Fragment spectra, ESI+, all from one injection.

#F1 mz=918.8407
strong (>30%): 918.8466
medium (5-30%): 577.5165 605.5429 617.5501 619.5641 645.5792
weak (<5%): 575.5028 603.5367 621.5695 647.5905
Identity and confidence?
Tentative composition C58H112NO6+. RT = 11.0 min.
Peaks:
  575.5028: C37H67O4+
  577.5165: C37H69O4+
  603.5367: C39H71O4+
  617.5501: C40H73O4+
  619.5641: C40H75O4+
  645.5792: C42H77O4+
  918.8466: C58H112NO6+ precursor

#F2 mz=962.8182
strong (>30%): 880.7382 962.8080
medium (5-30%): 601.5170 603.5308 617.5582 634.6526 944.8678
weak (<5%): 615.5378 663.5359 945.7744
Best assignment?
The ion is C62H108NO6+. Likely class: Glycerolipids. Confidence 0.94. RT = 10.4 min.
Peaks:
  601.5170: C39H69O4+
  634.6526: C42H84NO2+
  663.5359: C44H71O4+
  880.7382: C56H98NO6+ (C6H10 lost)
  962.8080: C62H108NO6+ precursor

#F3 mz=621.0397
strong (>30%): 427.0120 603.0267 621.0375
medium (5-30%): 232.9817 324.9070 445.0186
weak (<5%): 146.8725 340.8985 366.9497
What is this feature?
Best formula C14H15F2N8O16P as [M+H]+; not identified further. RT = 12.9 min.
Peaks:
  324.9070: C3H2O16P+
  603.0267: C14H14F2N8O15P+ (H2O lost)
  621.0375: C14H16F2N8O16P+ precursor

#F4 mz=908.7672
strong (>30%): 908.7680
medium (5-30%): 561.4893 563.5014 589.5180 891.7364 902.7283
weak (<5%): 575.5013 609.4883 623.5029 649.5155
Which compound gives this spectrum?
The ion is C58H102NO6+. Confidence 0.98. RT = 10.1 min.
Peaks:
  561.4893: C36H65O4+
  563.5014: C36H67O4+
  575.5013: C37H67O4+
  589.5180: C38H69O4+
  609.4883: C40H65O4+
  623.5029: C41H67O4+
  908.7680: C58H102NO6+ precursor

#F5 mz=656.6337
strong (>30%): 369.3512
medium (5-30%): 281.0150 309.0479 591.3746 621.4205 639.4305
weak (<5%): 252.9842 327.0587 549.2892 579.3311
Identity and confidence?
cholesteryl ester; CE 17:0; C44H78O2; [M+NH4]+. RT = 11.2 min.
Peaks:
  369.3512: C27H45+

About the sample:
Source given for the study: Homo sapiens/Rattus norvegicus
Method: QTOF positive mode
Study: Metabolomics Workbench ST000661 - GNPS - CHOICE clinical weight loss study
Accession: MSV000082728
